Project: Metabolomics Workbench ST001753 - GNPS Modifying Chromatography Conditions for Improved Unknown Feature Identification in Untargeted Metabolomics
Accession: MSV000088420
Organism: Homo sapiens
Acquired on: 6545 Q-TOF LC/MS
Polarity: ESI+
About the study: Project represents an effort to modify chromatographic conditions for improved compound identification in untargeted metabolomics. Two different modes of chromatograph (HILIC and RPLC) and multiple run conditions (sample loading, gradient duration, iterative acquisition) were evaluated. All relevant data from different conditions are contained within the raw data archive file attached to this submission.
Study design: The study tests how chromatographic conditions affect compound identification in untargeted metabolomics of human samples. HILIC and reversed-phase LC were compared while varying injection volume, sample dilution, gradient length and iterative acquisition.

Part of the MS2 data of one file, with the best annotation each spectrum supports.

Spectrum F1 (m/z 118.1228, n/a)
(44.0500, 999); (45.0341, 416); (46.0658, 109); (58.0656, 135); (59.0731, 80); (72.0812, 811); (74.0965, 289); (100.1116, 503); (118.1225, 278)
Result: Putatively N,N-Diethylethanolamine (C6H15NO, [M+H]+): CCN(CC)CCO.
Peak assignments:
  44.0500 C2H6N+ (loss of C4H10O)
  45.0341 C2H5O+ (loss of C4H11N)
  46.0658 C2H8N+ (loss of C4H8O)
  58.0656 C3H8N+ (loss of C3H8O)
  72.0812 C4H10N+ (loss of C2H6O)
  74.0965 C4H12N+ (loss of C2H4O)
  100.1116 C6H14N+ (loss of H2O)
  118.1225 precursor

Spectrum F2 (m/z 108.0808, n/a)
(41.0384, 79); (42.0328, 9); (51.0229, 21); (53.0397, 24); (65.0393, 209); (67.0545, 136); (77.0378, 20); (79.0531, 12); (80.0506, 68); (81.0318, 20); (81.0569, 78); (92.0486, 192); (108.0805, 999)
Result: [M+H]+ of C7H9N. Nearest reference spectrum 2,6-Dimethylpyridine, Cc1cccc(C)n1; the fit is partial, so an isomer is as likely.
Peak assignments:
  41.0384 C3H5+ (loss of C4H5N)
  42.0328 C2H4N+ (loss of C5H6)
  65.0393 C5H5+ (loss of C2H5N)
  67.0545 C5H7+ (loss of C2H3N)
  79.0531 C6H7+ (loss of CH3N)
  92.0486 C6H6N+ (loss of CH4)
  108.0805 precursor

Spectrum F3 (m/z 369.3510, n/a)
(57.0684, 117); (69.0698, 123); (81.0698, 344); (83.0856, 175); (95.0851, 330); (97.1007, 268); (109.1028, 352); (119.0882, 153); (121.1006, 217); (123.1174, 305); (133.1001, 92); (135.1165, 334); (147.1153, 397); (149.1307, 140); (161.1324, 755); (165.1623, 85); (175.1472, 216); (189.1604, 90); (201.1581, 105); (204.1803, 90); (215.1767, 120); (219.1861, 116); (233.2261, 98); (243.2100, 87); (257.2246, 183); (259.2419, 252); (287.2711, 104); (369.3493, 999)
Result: The ion is C27H45+. Confidence 1.00.
Peak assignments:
  69.0698 C5H9+
  81.0698 C6H9+
  83.0856 C6H11+
  95.0851 C7H11+
  97.1007 C7H13+
  121.1006 C9H13+
  123.1174 C9H15+
  133.1001 C10H13+
  135.1165 C10H15+
  161.1324 C12H17+
  175.1472 C13H19+
  233.2261 C17H29+
  243.2100 C18H27+
  257.2246 C19H29+
  259.2419 C19H31+
  287.2711 C21H35+ (loss of C6H10)
  369.3493 precursor
Chance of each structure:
  0.18 Cholestan-3-One, CC(C)CCCC(C)C1CCC2C3CCC4CC(=O)CCC4(C)C3CCC12C as [M+H-H2O]+
  0.07 5-beta-cholestan-3-beta,6-beta-diol, CC(C)CCCC(C)C1CCC2C3CC(O)C4CC(O)CCC4(C)C3CCC12C as [M+H-2H2O]+
  0.06 5beta-cholestane-3alpha,7alpha-diol, CC(C)CCCC(C)C1CCC2C3C(O)CC4CC(O)CCC4(C)C3CCC12C as [M+H-2H2O]+
  0.06 5alpha-Hydroxycholesterol, CC(C)CCCC(C)C1CCC2C3CCC4(O)CC(O)CCC4(C)C3CCC12C as [M+H-2H2O]+
  0.05 CC(C)CCCC(C)C1CCC2C3CCC4CC(O)CC(O)C4(C)C3CCC12C as [M+H-2H2O]+
  0.58 other

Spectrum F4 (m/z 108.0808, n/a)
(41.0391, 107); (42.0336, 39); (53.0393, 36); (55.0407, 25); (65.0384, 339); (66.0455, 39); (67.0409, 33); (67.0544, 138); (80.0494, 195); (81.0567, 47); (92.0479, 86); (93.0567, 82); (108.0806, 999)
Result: Level 3: C7H9N | [M+H]+ | 2,6-Dimethylpyridine or isomer | Cc1cccc(C)n1.
Peak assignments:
  41.0391 C3H5+ (loss of C4H5N)
  42.0336 C2H4N+ (loss of C5H6)
  65.0384 C5H5+ (loss of C2H5N)
  67.0544 C5H7+ (loss of C2H3N)
  80.0494 C5H6N+ (loss of C2H4)
  93.0567 C6H7N+•
  108.0806 precursor

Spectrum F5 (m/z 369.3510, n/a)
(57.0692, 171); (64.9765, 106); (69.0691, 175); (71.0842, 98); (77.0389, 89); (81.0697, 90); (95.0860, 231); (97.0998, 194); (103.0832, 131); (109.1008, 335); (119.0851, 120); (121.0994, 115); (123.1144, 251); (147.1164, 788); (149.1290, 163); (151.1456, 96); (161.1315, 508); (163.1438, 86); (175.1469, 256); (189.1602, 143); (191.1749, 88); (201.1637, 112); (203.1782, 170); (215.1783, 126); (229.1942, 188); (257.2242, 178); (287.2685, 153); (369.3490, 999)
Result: The ion is C27H45+. Confidence 1.00.
Peak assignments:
  57.0692 C4H9+
  69.0691 C5H9+
  77.0389 C6H5+
  81.0697 C6H9+
  95.0860 C7H11+
  109.1008 C8H13+
  119.0851 C9H11+
  147.1164 C11H15+
  161.1315 C12H17+
  175.1469 C13H19+
  201.1637 C15H21+
  203.1782 C15H23+
  215.1783 C16H23+
  229.1942 C17H25+
  257.2242 C19H29+
  369.3490 precursor

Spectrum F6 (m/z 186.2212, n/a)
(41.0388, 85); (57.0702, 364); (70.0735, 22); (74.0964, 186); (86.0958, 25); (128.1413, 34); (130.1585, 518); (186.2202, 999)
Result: The ion is C12H28N+. Class: Organonitrogen compounds. Confidence 1.00.
Peak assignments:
  41.0388 C3H5+
  57.0702 C4H9+
  74.0964 C4H12N+
  86.0958 C5H12N+
  130.1585 C8H20N+ (loss of C4H8)
  186.2202 precursor

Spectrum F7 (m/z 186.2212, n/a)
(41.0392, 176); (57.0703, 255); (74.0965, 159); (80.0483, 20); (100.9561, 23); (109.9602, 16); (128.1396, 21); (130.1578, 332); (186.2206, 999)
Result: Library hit: Tributylamine; C12H27N; [M+H]+; CCCCN(CCCC)CCCC.
Peak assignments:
  57.0703 C4H9+
  74.0965 C4H12N+
  130.1578 C8H20N+ (loss of C4H8)
  186.2206 precursor

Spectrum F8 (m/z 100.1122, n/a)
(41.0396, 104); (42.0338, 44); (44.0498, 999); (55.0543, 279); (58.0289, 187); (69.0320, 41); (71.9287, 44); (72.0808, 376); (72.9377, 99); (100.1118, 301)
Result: Likely formula C6H13N ([M+H]+, ion C6H14N+). Confidence 0.97.
Peak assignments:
  42.0338 C2H4N+ (loss of C4H10)
  44.0498 C2H6N+ (loss of C4H8)
  55.0543 C4H7+ (loss of C2H7N)
  72.0808 C4H10N+ (loss of C2H4)
  100.1118 precursor
Chance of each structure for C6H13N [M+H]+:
  0.13 CC1CCCCN1
  0.06 Cyclohexylamine, NC1CCCCC1
  0.03 2,5-dimethylpyrrolidine, CC1CCC(C)N1
  0.78 other

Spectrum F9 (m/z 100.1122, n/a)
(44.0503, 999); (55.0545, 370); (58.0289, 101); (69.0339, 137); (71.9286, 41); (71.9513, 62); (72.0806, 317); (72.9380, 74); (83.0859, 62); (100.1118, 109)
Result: Likely formula C6H13N ([M+H]+, ion C6H14N+). Confidence 0.97.
Peak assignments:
  44.0503 C2H6N+ (loss of C4H8)
  55.0545 C4H7+ (loss of C2H7N)
  72.0806 C4H10N+ (loss of C2H4)
  83.0859 C6H11+ (loss of NH3)
  100.1118 precursor
Chance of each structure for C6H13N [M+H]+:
  0.13 CC1CCCCN1
  0.06 Cyclohexylamine, NC1CCCCC1
  0.03 2,5-dimethylpyrrolidine, CC1CCC(C)N1
  0.78 other

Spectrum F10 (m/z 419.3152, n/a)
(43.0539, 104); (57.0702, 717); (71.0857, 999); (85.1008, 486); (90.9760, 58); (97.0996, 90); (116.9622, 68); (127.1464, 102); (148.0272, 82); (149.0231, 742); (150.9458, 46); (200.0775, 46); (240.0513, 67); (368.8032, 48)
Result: Level 2: Bis(3,5,5-trimethylhexyl) phthalate | C26H42O4 | [M+H]+ | CC(CCOC(=O)c1ccccc1C(=O)OCCC(C)CC(C)(C)C)CC(C)(C)C Ambiguous: Maxacalcitol (C=C1C(=CC=C2CCCC3(C)C2CCC3C(C)OCCC(C)(C)O)CC(O)CC1O) fits too.
Peak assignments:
  43.0539 C3H7+
  57.0702 C4H9+
  71.0857 C5H11+
  85.1008 C6H13+
  149.0231 C8H5O3+

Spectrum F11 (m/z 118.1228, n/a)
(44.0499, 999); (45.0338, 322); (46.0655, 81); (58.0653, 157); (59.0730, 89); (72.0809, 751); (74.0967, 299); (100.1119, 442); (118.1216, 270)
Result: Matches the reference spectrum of N,N-Diethylethanolamine. Formula C6H15NO, ion [M+H]+, structure CCN(CC)CCO.
Peak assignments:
  44.0499 C2H6N+ (loss of C4H10O)
  45.0338 C2H5O+ (loss of C4H11N)
  46.0655 C2H8N+ (loss of C4H8O)
  58.0653 C3H8N+ (loss of C3H8O)
  72.0809 C4H10N+ (loss of C2H6O)
  74.0967 C4H12N+ (loss of C2H4O)
  100.1119 C6H14N+ (loss of H2O)
  118.1216 precursor

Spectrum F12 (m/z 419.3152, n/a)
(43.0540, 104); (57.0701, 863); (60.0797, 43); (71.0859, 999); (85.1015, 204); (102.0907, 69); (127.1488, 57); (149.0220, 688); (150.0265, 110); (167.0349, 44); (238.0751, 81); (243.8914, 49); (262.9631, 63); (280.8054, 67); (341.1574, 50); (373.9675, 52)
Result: [M+H]+ of Bis(3,5,5-trimethylhexyl) phthalate (C26H42O4); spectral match. CC(CCOC(=O)c1ccccc1C(=O)OCCC(C)CC(C)(C)C)CC(C)(C)C The spectrum does not separate it from Diisononyl phthalate (CC(C)CCCCCCOC(=O)c1ccccc1C(=O)OCCCCCCC(C)C).
Peak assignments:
  43.0540 C3H7+
  57.0701 C4H9+
  71.0859 C5H11+
  85.1015 C6H13+
  127.1488 C9H19+
  149.0220 C8H5O3+

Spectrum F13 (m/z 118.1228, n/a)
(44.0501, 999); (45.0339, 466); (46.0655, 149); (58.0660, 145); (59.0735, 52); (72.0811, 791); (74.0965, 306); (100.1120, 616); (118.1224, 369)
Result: Level 2: N,N-Diethylethanolamine | C6H15NO | [M+H]+ | N(CC)(CC)CCO.
Peak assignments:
  44.0501 C2H6N+ (loss of C4H10O)
  45.0339 C2H5O+ (loss of C4H11N)
  46.0655 C2H8N+ (loss of C4H8O)
  58.0660 C3H8N+ (loss of C3H8O)
  72.0811 C4H10N+ (loss of C2H6O)
  74.0965 C4H12N+ (loss of C2H4O)
  100.1120 C6H14N+ (loss of H2O)
  118.1224 precursor

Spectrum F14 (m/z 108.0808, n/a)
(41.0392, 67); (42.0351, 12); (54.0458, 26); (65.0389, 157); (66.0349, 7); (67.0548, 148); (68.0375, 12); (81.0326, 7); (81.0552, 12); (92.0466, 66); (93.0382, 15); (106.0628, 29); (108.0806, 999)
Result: The ion is C7H10N+. Confidence 1.00.
Peak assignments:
  41.0392 C3H5+ (loss of C4H5N)
  65.0389 C5H5+ (loss of C2H5N)
  67.0548 C5H7+ (loss of C2H3N)
  108.0806 precursor

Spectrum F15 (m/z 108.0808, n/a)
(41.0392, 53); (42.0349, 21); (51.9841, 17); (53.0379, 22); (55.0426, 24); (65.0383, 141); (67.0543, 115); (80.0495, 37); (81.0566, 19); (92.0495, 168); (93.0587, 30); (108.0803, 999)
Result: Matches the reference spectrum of 2,6-Dimethylpyridine. Formula C7H9N, ion [M+H]+, structure Cc1cccc(C)n1.
Peak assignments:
  41.0392 C3H5+ (loss of C4H5N)
  65.0383 C5H5+ (loss of C2H5N)
  67.0543 C5H7+ (loss of C2H3N)
  80.0495 C5H6N+ (loss of C2H4)
  92.0495 C6H6N+ (loss of CH4)
  108.0803 precursor

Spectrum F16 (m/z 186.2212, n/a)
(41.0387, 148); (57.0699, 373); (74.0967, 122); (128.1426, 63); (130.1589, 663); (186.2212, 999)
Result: Tributylamine, C12H27N, [M+H]+, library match (level 2). SMILES CCCCN(CCCC)CCCC.
Peak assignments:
  57.0699 C4H9+
  74.0967 C4H12N+
  128.1426 C8H18N+ (loss of C4H10)
  130.1589 C8H20N+ (loss of C4H8)
  186.2212 precursor

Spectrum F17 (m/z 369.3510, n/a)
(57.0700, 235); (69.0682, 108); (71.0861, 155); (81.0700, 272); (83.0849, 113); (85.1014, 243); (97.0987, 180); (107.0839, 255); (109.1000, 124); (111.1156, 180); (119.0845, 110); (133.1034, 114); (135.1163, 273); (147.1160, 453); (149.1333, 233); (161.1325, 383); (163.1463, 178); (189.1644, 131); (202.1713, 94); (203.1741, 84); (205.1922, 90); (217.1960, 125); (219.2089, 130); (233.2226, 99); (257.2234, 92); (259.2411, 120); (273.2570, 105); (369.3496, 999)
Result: The ion is C27H45+. Confidence 1.00.
Peak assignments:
  57.0700 C4H9+
  71.0861 C5H11+
  81.0700 C6H9+
  83.0849 C6H11+
  85.1014 C6H13+
  109.1000 C8H13+
  111.1156 C8H15+
  119.0845 C9H11+
  135.1163 C10H15+
  147.1160 C11H15+
  161.1325 C12H17+
  189.1644 C14H21+
  202.1713 C15H22+•
  217.1960 C16H25+
  219.2089 C16H27+
  259.2411 C19H31+
  273.2570 C20H33+ (loss of C7H12)
  369.3496 precursor

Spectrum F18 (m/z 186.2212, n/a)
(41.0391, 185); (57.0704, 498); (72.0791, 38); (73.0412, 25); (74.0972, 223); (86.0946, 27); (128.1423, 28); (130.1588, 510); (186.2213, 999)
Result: The ion is C12H28N+. Confidence 1.00.
Peak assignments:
  41.0391 C3H5+
  57.0704 C4H9+
  74.0972 C4H12N+
  128.1423 C8H18N+ (loss of C4H10)
  130.1588 C8H20N+ (loss of C4H8)
  186.2213 precursor

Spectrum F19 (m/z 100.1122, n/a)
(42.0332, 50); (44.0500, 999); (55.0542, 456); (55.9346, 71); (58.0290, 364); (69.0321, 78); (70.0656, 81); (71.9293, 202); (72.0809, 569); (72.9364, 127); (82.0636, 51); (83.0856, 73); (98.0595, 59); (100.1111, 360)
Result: Likely formula C6H13N ([M+H]+, ion C6H14N+). Confidence 0.97.
Peak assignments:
  42.0332 C2H4N+ (loss of C4H10)
  44.0500 C2H6N+ (loss of C4H8)
  55.0542 C4H7+ (loss of C2H7N)
  70.0656 C4H8N+ (loss of C2H6)
  72.0809 C4H10N+ (loss of C2H4)
  83.0856 C6H11+ (loss of NH3)
  100.1111 precursor
Chance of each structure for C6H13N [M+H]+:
  0.13 CC1CCCCN1
  0.06 Cyclohexylamine, NC1CCCCC1
  0.03 2,5-dimethylpyrrolidine, CC1CCC(C)N1
  0.78 other

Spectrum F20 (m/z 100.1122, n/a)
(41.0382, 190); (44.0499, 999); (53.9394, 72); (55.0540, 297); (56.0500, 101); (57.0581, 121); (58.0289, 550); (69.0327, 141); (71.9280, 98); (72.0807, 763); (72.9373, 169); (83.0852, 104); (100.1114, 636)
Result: Likely formula C6H13N ([M+H]+, ion C6H14N+). Confidence 0.97.
Peak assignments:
  41.0382 C3H5+ (loss of C3H9N)
  44.0499 C2H6N+ (loss of C4H8)
  55.0540 C4H7+ (loss of C2H7N)
  56.0500 C3H6N+ (loss of C3H8)
  72.0807 C4H10N+ (loss of C2H4)
  83.0852 C6H11+ (loss of NH3)
  100.1114 precursor
Chance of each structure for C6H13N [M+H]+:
  0.13 CC1CCCCN1
  0.06 Cyclohexylamine, NC1CCCCC1
  0.03 2,5-dimethylpyrrolidine, CC1CCC(C)N1
  0.78 other

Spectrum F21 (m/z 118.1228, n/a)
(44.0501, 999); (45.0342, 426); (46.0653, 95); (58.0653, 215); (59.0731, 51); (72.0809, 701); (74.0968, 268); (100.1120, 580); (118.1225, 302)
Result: [M+H]+ of N,N-Diethylethanolamine (C6H15NO); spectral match. CCN(CC)CCO.
Peak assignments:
  44.0501 C2H6N+ (loss of C4H10O)
  45.0342 C2H5O+ (loss of C4H11N)
  46.0653 C2H8N+ (loss of C4H8O)
  58.0653 C3H8N+ (loss of C3H8O)
  72.0809 C4H10N+ (loss of C2H6O)
  74.0968 C4H12N+ (loss of C2H4O)
  100.1120 C6H14N+ (loss of H2O)
  118.1225 precursor

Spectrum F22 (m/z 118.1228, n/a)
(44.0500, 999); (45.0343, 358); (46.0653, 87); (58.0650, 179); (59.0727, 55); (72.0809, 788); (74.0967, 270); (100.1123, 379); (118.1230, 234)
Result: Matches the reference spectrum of N,N-Diethylethanolamine. Formula C6H15NO, ion [M+H]+, structure CCN(CC)CCO.
Peak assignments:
  44.0500 C2H6N+ (loss of C4H10O)
  45.0343 C2H5O+ (loss of C4H11N)
  46.0653 C2H8N+ (loss of C4H8O)
  58.0650 C3H8N+ (loss of C3H8O)
  72.0809 C4H10N+ (loss of C2H6O)
  74.0967 C4H12N+ (loss of C2H4O)
  100.1123 C6H14N+ (loss of H2O)
  118.1230 precursor
